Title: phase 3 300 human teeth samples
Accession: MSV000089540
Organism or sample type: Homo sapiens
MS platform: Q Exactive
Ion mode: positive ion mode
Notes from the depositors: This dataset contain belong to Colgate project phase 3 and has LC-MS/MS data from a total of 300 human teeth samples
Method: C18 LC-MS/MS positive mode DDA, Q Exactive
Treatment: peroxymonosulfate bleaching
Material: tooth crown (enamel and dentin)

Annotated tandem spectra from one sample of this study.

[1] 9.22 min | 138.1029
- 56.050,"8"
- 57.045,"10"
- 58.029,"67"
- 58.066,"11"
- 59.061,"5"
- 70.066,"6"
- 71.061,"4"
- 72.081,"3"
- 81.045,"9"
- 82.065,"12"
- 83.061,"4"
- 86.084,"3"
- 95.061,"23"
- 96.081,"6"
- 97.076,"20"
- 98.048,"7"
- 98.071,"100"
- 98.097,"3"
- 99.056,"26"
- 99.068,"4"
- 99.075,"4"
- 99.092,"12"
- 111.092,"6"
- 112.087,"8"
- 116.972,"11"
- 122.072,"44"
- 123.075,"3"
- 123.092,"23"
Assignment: Composition C7H12N3+; not identified further.
Peaks:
m/z 56.050 C3H6N+ (C4H6N2 lost)
m/z 57.045 C2H5N2+ (C5H7N lost)
m/z 58.066 C3H8N+ (C4H4N2 lost)
m/z 59.061 C2H7N2+ (C5H5N lost)
m/z 70.066 C4H8N+ (C3H4N2 lost)
m/z 71.061 C3H7N2+ (C4H5N lost)
m/z 81.045 C4H5N2+ (C3H7N lost)
m/z 82.065 C5H8N+ (C2H4N2 lost)
m/z 95.061 C5H7N2+ (C2H5N lost)
m/z 96.081 C6H10N+ (CH2N2 lost)
m/z 97.076 C5H9N2+ (C2H3N lost)
m/z 98.071 C4H8N3+ (C3H4 lost)
m/z 99.092 C5H11N2+ (C2HN lost)
m/z 111.092 C6H11N2+ (HCN lost)
m/z 112.087 C5H10N3+ (C2H2 lost)
m/z 122.072 C6H8N3+ (CH4 lost)

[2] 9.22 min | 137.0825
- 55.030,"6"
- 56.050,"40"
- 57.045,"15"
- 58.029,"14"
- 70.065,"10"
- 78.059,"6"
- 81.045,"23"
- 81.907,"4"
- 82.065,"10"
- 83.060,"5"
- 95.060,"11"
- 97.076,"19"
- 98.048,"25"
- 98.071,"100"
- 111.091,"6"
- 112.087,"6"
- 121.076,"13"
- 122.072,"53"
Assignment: Composition C6H9N4+; not identified further.
Peaks:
m/z 55.030 C2H3N2+ (C4H6N2 lost)
m/z 56.050 C3H6N+ (C3H3N3 lost)
m/z 57.045 C2H5N2+ (C4H4N2 lost)
m/z 70.065 C4H8N+ (C2HN3 lost)
m/z 81.045 C4H5N2+ (C2H4N2 lost)
m/z 82.065 C5H8N+ (CHN3 lost)
m/z 83.060 C4H7N2+ (C2H2N2 lost)
m/z 95.060 C5H7N2+ (CH2N2 lost)
m/z 97.076 C5H9N2+ (CN2 lost)
m/z 98.071 C4H8N3+ (C2HN lost)

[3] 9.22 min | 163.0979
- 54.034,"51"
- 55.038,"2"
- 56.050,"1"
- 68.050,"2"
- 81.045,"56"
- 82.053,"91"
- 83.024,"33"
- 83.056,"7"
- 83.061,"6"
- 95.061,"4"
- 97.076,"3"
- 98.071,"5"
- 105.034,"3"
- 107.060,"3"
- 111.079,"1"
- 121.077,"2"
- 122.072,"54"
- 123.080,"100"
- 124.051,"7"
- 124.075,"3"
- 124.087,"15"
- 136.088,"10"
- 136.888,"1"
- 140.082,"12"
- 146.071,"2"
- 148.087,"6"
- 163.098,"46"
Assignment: Composition C8H11N4+; not identified further.
Peaks:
m/z 54.034 C3H4N+
m/z 81.045 C4H5N2+ (C4H6N2 lost)
m/z 83.061 C4H7N2+ (C4H4N2 lost)
m/z 95.061 C5H7N2+ (C3H4N2 lost)
m/z 98.071 C4H8N3+ (C4H3N lost)
m/z 122.072 C6H8N3+ (C2H3N lost)
m/z 124.087 C6H10N3+ (C2HN lost)
m/z 136.088 C7H10N3+ (HCN lost)
m/z 163.098 C8H11N4+ (precursor)

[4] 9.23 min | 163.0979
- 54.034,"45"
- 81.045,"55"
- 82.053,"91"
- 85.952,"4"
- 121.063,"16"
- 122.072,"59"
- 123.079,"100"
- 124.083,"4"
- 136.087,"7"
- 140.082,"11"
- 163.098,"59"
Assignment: Composition C8H11N4+; not identified further.
Peaks:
m/z 54.034 C3H4N+
m/z 81.045 C4H5N2+ (C4H6N2 lost)
m/z 121.063 C6H7N3+•
m/z 122.072 C6H8N3+ (C2H3N lost)
m/z 136.087 C7H10N3+ (HCN lost)
m/z 163.098 C8H11N4+ (precursor)

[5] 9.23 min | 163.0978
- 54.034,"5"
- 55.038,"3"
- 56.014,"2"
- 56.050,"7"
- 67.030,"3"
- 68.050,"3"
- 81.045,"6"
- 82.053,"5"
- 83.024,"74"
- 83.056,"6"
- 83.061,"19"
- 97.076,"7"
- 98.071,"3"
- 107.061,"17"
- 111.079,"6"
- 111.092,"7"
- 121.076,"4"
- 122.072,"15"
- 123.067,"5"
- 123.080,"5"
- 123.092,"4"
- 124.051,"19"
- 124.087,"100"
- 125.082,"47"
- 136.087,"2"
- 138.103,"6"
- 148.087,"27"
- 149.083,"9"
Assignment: Composition C8H11N4+; not identified further.
Peaks:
m/z 54.034 C3H4N+
m/z 56.050 C3H6N+
m/z 81.045 C4H5N2+ (C4H6N2 lost)
m/z 83.061 C4H7N2+ (C4H4N2 lost)
m/z 97.076 C5H9N2+ (C3H2N2 lost)
m/z 107.061 C6H7N2+ (C2H4N2 lost)
m/z 122.072 C6H8N3+ (C2H3N lost)
m/z 124.087 C6H10N3+ (C2HN lost)
m/z 125.082 C5H9N4+ (C3H2 lost)
m/z 149.083 C7H9N4+ (CH2 lost)

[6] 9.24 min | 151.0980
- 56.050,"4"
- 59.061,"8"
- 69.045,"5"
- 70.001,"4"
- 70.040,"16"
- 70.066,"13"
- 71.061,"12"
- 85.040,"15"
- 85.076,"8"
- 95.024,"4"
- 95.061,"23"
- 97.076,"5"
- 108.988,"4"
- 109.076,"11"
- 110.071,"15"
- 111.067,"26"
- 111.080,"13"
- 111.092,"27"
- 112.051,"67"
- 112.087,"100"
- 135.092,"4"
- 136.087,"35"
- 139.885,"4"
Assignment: Composition C7H11N4+; not identified further.
Peaks:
m/z 59.061 C2H7N2+ (C5H4N2 lost)
m/z 69.045 C3H5N2+ (C4H6N2 lost)
m/z 70.066 C4H8N+ (C3H3N3 lost)
m/z 71.061 C3H7N2+ (C4H4N2 lost)
m/z 85.076 C4H9N2+ (C3H2N2 lost)
m/z 95.061 C5H7N2+ (C2H4N2 lost)
m/z 97.076 C5H9N2+ (C2H2N2 lost)
m/z 109.076 C6H9N2+ (CH2N2 lost)
m/z 110.071 C5H8N3+ (C2H3N lost)
m/z 111.067 C4H7N4+ (C3H4 lost)
m/z 111.092 C6H11N2+ (CN2 lost)
m/z 112.087 C5H10N3+ (C2HN lost)

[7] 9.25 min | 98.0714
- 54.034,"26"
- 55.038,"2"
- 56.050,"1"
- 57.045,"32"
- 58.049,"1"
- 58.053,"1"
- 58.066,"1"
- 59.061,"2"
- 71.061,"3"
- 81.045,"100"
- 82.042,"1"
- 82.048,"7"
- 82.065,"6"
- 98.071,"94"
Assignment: Composition C4H8N3+; not identified further.
Peaks:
m/z 54.034 C3H4N+ (CH4N2 lost)
m/z 57.045 C2H5N2+ (C2H3N lost)
m/z 81.045 C4H5N2+ (NH3 lost)
m/z 98.071 C4H8N3+ (precursor)

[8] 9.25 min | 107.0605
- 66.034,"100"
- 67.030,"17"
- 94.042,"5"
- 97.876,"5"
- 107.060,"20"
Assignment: Composition C6H7N2+; not identified further.
Peaks:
m/z 66.034 C4H4N+ (C2H3N lost)
m/z 67.030 C3H3N2+ (C3H4 lost)
m/z 107.060 C6H7N2+ (precursor)
